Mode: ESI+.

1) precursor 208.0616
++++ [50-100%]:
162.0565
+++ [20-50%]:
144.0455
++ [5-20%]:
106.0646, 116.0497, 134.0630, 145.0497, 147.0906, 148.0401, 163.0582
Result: C10H10NO4+; most likely C10H9NO4 as [M+H]+. No structure assigned. Class: Indoles and derivatives. Retention time: 107 s.
Assigned peaks: 116.0497: C8H6N+ (C2H4O4 lost); 144.0455: C9H6NO+ (CH2O2 + H2O lost); 148.0401: C8H6NO2+ (C2H4O2 lost); 162.0565: C9H8NO2+ (CH2O2 lost)
Possible structures for C10H9NO4 [M+H]+ (probability): 2-(7-hydroxy-2-oxo-1,3-dihydroindol-3-yl)acetic acid, O=C(O)CC1C(=O)Nc2c(O)cccc21: 0.14; 2-(6-hydroxy-2-oxo-1,3-dihydroindol-3-yl)acetic acid, O=C(O)CC1C(=O)Nc2cc(O)ccc21: 0.05; 2-(5-hydroxy-2-oxo-1,3-dihydroindol-3-yl)acetic acid, O=C(O)CC1C(=O)Nc2ccc(O)cc21 (in silico): 0.03; other: 0.78

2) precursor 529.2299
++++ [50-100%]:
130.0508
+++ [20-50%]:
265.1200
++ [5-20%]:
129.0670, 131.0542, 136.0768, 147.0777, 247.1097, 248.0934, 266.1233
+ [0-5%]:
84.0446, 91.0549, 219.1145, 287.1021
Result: Composition C26H33N4O8+; not identified further. Class: Carboxylic acids and derivatives. Retention time: 117 s.
Assigned peaks: 129.0670: C5H9N2O2+; 130.0508: C5H8NO3+; 136.0768: C8H10NO+; 147.0777: C5H11N2O3+; 247.1097: C13H15N2O3+; 248.0934: C13H14NO4+; 265.1200: C13H17N2O4+
Possible structures for C13H16N2O4 [2M+H]+ (probability): Phenylacetylglutamine, NC(=O)CCC(NC(=O)Cc1ccccc1)C(=O)O: 0.30; other: 0.70

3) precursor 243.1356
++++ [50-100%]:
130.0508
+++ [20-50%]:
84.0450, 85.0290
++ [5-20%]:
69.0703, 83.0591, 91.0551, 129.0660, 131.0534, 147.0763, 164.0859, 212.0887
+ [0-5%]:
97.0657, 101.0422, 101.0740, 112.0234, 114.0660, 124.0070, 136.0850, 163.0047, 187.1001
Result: C11H19N2O4+; most likely C11H18N2O4 as [M+H]+. No structure assigned. Class: Carboxylic acids and derivatives. Retention time: 119 s.
Assigned peaks: 69.0703: C5H9+ (C6H10N2O4 lost); 84.0450: C4H6NO+ (C7H13NO3 lost); 85.0290: C4H5O2+ (C7H14N2O2 lost); 91.0551: C7H7+ (C4H12N2O4 lost); 129.0660: C5H9N2O2+ (C6H10O2 lost); 130.0508: C5H8NO3+ (C6H11NO lost); 147.0763: C5H11N2O3+ (C6H8O lost)
Possible structures for C11H18N2O4 [M+H]+ (probability): 5-amino-2-(hex-2-enoylamino)-5-oxopentanoic acid, CCCC=CC(=O)NC(CCC(N)=O)C(=O)O (in silico): 0.19; other: 0.81

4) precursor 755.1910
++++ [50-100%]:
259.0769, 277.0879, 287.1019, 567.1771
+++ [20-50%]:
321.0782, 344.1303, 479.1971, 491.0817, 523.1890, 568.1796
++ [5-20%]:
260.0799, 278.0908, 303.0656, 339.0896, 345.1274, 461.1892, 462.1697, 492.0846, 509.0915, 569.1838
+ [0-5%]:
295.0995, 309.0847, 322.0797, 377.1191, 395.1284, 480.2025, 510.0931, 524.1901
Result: Unknown. Retention time: 120 s.

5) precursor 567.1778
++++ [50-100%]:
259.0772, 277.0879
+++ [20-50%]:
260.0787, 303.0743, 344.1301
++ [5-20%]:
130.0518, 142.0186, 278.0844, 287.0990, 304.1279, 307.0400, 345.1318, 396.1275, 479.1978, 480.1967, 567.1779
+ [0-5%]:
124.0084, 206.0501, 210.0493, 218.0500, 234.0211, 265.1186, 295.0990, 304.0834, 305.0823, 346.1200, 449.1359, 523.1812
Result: Unassigned. Retention time: 121 s.

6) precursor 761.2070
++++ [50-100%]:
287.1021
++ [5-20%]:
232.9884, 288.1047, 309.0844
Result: No annotation. Retention time: 121 s.

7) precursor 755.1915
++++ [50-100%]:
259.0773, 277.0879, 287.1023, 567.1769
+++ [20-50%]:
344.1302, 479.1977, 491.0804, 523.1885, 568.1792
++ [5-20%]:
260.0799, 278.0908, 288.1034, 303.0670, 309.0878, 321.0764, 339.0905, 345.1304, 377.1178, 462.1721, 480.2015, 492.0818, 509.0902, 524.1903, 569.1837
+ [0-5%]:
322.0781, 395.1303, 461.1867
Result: Unassigned. Retention time: 122 s.

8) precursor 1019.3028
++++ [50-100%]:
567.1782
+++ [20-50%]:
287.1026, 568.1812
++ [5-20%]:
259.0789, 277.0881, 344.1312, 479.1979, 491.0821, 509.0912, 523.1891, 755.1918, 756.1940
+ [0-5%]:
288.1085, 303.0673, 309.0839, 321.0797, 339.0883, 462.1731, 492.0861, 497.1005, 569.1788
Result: Unassigned. Retention time: 124 s.

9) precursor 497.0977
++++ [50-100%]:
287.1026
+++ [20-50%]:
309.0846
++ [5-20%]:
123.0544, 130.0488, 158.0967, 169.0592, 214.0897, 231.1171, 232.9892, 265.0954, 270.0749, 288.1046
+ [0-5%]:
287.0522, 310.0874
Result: No confident match or formula. Retention time: 125 s.

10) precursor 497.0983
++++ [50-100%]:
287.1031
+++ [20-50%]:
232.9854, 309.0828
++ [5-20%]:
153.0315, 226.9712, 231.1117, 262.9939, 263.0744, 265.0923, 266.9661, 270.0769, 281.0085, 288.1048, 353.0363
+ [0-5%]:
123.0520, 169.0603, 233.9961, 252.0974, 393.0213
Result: No annotation. Retention time: 127 s.

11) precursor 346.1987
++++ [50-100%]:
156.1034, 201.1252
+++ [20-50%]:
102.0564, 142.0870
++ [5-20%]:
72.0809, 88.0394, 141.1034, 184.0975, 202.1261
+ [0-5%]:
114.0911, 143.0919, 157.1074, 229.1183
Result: C15H28N3O6+; most likely C15H27N3O6 as [M+H]+. No structure assigned. Class: Polypeptides. Retention time: 137 s.
Assigned peaks: 72.0809: C4H10N+; 88.0394: C3H6NO2+; 102.0564: C4H8NO2+; 141.1034: C7H13N2O+; 142.0870: C7H12NO2+; 156.1034: C8H14NO2+ (C7H14N2O4 lost); 184.0975: C9H14NO3+ (C6H14N2O3 lost); 201.1252: C9H17N2O3+ (C6H11NO3 lost)
Possible structures for C15H27N3O6 [M+H]+ (probability): COC(=O)CC(N)C(=O)NC(C(=O)NC(C(=O)O)C(C)C)C(C)C (in silico): 0.07; Asp-Leu-Val, CC(C)CC(NC(=O)C(N)CC(=O)O)C(=O)NC(C(=O)O)C(C)C: 0.03; other: 0.90

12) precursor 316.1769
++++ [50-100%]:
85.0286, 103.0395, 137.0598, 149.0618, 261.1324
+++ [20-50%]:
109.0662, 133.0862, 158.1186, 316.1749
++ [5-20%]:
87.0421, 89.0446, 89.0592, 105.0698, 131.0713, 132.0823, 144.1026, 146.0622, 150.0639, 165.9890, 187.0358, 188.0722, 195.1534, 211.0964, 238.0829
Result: acylcarnitine; CAR 8:2;O2; C15H25NO6; [M+H]+. The places of the oxygens and of any double bond are not determined. Retention time: 139 s.
Assigned peaks: 85.0286: C4H5O2+; 89.0592: C4H9O2+; 103.0395: C4H7O3+; 105.0698: C8H9+; 109.0662: C7H9O+; 131.0713: C6H11O3+ (C9H15NO3 lost); 132.0823: C9H10N+ (C6H16O6 lost); 133.0862: C6H13O3+ (C9H13NO3 lost); 137.0598: C8H9O2+ (C7H17NO4 lost); 144.1026: C7H14NO2+ (C8H12O4 lost); 158.1186: C8H16NO2+ (C7H10O4 lost); 211.0964: C11H15O4+ (C4H11NO2 lost); 316.1749: precursor

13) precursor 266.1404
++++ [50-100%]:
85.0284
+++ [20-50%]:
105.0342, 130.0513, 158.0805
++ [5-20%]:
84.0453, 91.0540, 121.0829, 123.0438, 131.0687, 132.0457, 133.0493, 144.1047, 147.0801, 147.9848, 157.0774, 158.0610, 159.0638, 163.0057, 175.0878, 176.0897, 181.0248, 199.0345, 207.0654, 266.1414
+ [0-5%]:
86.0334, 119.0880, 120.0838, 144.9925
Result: Composition C14H20NO4+; not identified further. Class: Benzene and substituted derivatives. Retention time: 141 s.
Assigned peaks: 84.0453: C4H6NO+ (C10H14O3 lost); 85.0284: C4H5O2+ (C10H15NO2 lost); 91.0540: C7H7+ (C7H13NO4 lost); 105.0342: C7H5O+ (C7H15NO3 lost); 123.0438: C7H7O2+ (C7H13NO2 lost); 130.0513: C5H8NO3+ (C9H12O lost); 132.0457: C8H6NO+ (C6H14O3 lost); 133.0493: C5H9O4+ (C9H11N lost); 207.0654: C11H11O4+ (C3H9N lost); 266.1414: precursor
Possible structures for C14H19NO4 [M+H]+ (probability): Benzoyl-carnitine, C[N+](C)(C)CC(CC(=O)[O-])OC(=O)c1ccccc1: 0.30; other: 0.70

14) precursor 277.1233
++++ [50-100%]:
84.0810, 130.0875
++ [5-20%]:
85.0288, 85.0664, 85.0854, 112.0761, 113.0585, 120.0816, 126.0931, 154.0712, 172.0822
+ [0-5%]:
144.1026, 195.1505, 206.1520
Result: C11H21N2O4S+; most likely C11H20N2O4S as [M+H]+. No structure assigned. Class: Carboxylic acids and derivatives. Retention time: 143 s.
Assigned peaks: 84.0810: C5H10N+ (C6H11NO4S lost); 85.0288: C4H5O2+ (C7H16N2O2S lost); 112.0761: C6H10NO+ (C5H11NO3S lost); 120.0816: C8H10N+ (C3H11NO4S lost); 126.0931: C7H12NO+ (C4H9NO3S lost); 130.0875: C6H12NO2+ (C5H9NO2S lost)
Possible structures for C11H20N2O4S [M+H]+ (probability): CC(=O)NC(CCCCNC(=O)CCS)C(=O)O (in silico): 0.14; other: 0.86

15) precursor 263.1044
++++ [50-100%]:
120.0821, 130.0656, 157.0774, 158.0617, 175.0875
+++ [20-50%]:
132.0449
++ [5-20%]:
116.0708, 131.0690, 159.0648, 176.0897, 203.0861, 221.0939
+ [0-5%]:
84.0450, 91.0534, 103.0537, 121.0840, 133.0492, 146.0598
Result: C13H15N2O4+; most likely C13H14N2O4 as [M+H]+. No structure assigned. Retention time: 148 s.
Assigned peaks: 116.0708: C5H10NO2+ (C8H5NO2 lost); 120.0821: C8H10N+ (C5H5NO4 lost); 130.0656: C9H8N+ (C4H7NO4 lost); 132.0449: C8H6NO+ (C5H9NO3 lost); 157.0774: C10H9N2+ (C3H6O4 lost); 158.0617: C10H8NO+ (C3H7NO3 lost); 175.0875: C10H11N2O+ (C3H4O3 lost); 221.0939: C11H13N2O3+ (C2H2O lost)
Possible structures for C13H14N2O4 [M+H]+ (probability): 2-acetamido-3-(2-oxo-1,3-dihydroindol-3-yl)propanoic acid, CC(=O)NC(CC1C(=O)Nc2ccccc21)C(=O)O: 0.30; CC(=O)N1C(C(=O)O)CC2(O)c3ccccc3NC12: 0.15; other: 0.55

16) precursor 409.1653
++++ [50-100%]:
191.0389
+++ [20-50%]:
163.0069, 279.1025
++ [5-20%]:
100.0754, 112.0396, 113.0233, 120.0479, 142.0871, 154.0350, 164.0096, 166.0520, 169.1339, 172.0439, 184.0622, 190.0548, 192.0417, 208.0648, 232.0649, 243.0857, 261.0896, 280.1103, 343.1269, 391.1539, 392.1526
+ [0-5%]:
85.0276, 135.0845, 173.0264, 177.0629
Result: C16H29N2O8S+; most likely C16H28N2O8S as [M+H]+. No structure assigned. Retention time: 152 s.
Assigned peaks: 100.0754: C5H10NO+; 112.0396: C5H6NO2+; 113.0233: C5H5O3+; 120.0479: C4H10NOS+; 135.0845: C6H15OS+; 142.0871: C7H12NO2+; 154.0350: C3H8NO6+; 163.0069: C5H7O4S+; 166.0520: C8H8NO3+; 169.1339: C9H17N2O+; 172.0439: C7H10NO2S+; 184.0622: C8H10NO4+; 190.0548: C7H12NO3S+; 191.0389: C7H11O4S+; 208.0648: C7H14NO4S+; 232.0649: C9H14NO4S+ (C7H15NO4 lost); 243.0857: C15H15OS+ (CH14N2O7 lost); 261.0896: C13H13N2O4+ (C3H16O4S lost); 279.1025: C10H19N2O5S+ (C6H10O3 lost); 391.1539: C16H27N2O7S+ (H2O lost)

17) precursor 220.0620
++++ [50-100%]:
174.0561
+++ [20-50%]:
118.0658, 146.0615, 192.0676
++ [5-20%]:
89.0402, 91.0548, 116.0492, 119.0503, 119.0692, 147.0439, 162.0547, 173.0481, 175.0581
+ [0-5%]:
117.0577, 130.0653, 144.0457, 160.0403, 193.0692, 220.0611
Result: C11H10NO4+; most likely C11H9NO4 as [M+H]+. No structure assigned. Retention time: 158 s.
Assigned peaks: 91.0548: C7H7+ (C4H3NO4 lost); 116.0492: C8H6N+ (C3H4O4 lost); 118.0658: C8H8N+ (C3H2O4 lost); 119.0503: C8H7O+ (C3H3NO3 lost); 144.0457: C9H6NO+ (C2H4O3 lost); 146.0615: C9H8NO+ (C2H2O3 lost); 147.0439: C9H7O2+ (C2H3NO2 lost); 174.0561: C10H8NO2+ (CH2O2 lost); 192.0676: C10H10NO3+ (CO lost); 220.0611: precursor
Possible structures for C11H9NO4 [M+H]+ (probability): 4-hydroxy-8-methoxyquinoline-2-carboxylic acid, COc1cccc2c(O)cc(C(=O)O)nc12: 0.40; 2-(8-hydroxy-4-oxo-1H-quinolin-2-yl)acetic acid, O=C(O)Cc1cc(=O)c2cccc(O)c2[nH]1: 0.04; other: 0.56

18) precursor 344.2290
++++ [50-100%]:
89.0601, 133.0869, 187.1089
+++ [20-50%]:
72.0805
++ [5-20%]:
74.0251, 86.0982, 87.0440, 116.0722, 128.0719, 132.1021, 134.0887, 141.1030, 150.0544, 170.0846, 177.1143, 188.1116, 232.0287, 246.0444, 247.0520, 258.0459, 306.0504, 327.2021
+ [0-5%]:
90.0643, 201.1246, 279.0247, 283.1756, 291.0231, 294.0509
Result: Composition C14H34NO8+; not identified further. Class: Organooxygen compounds. Retention time: 159 s.
Assigned peaks: 87.0440: C4H7O2+; 89.0601: C4H9O2+; 133.0869: C6H13O3+; 177.1143: C8H17O4+ (C6H17NO4 lost); 327.2021: C14H31O8+ (NH3 lost)

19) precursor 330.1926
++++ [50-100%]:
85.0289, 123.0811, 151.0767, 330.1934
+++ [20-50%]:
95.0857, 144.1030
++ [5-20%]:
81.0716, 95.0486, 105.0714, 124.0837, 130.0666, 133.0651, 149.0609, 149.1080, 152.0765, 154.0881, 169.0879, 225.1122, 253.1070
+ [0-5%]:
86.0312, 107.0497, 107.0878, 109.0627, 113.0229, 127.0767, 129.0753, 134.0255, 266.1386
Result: Lipid: CAR 9:2;O2 (C16H27NO6, [M+H]+). Retention time: 164 s.
Assigned peaks: 85.0289: C4H5O2+; 95.0857: C7H11+; 105.0714: C8H9+; 107.0497: C7H7O+; 123.0811: C8H11O+; 130.0666: C9H8N+; 133.0651: C9H9O+ (C7H19NO5 lost); 144.1030: C7H14NO2+ (C9H14O4 lost); 149.0609: C9H9O2+ (C7H19NO4 lost); 151.0767: C9H11O2+ (C7H17NO4 lost); 154.0881: C8H12NO2+ (C8H16O4 lost); 169.0879: C9H13O3+ (C7H15NO3 lost); 225.1122: C12H17O4+ (C4H11NO2 lost); 253.1070: C13H17O5+ (C3H11NO lost); 330.1934: precursor

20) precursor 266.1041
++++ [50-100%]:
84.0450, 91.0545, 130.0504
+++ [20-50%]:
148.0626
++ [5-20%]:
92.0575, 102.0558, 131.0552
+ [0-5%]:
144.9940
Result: [M+H]+, C13H15NO5, O=C(O)CCC(NC(=O)Cc1ccccc1)C(=O)O, N-Phenylacetylglutamic acid [level 2]. Class: Carboxylic acids and derivatives. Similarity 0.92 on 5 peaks. Retention time: 166 s.
Assigned peaks: 84.0450: C4H6NO+ (C9H10O4 lost); 91.0545: C7H7+ benzyl/tropylium; 102.0558: C4H8NO2+ (C9H8O3 lost); 130.0504: C5H8NO3+ (C8H8O2 lost)

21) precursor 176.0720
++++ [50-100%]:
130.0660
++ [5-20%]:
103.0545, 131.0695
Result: Composition C10H10NO2+; not identified further. Class: Indoles and derivatives. Retention time: 174 s.
Assigned peaks: 103.0545: C8H7+ (C2H3NO2 lost); 130.0660: C9H8N+ (CH2O2 lost)

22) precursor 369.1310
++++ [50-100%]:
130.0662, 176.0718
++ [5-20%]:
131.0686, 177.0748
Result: C16H21N2O8+; most likely C16H17NO8 as [M+NH4]+. No structure assigned. Retention time: 176 s.
Assigned peaks: 130.0662: C9H8N+; 176.0718: C10H10NO2+ (C6H11NO6 lost)
Possible structures for C16H17NO8 [M+NH4]+ (probability): O=C(O)Cc1cn(C2OC(C(=O)O)C(O)C(O)C2O)c2ccccc12 (in silico): 0.13; Indolylacetylglucuronide, O=C(Cc1c[nH]c2ccccc12)OC1OC(C(=O)O)C(O)C(O)C1O: 0.05; other: 0.82

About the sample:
Species: Homo sapiens
MS platform: maXis
Method: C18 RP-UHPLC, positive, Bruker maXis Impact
Material: urine
Treatment: before probiotic supplement
Clinical group: pregnant
Dataset: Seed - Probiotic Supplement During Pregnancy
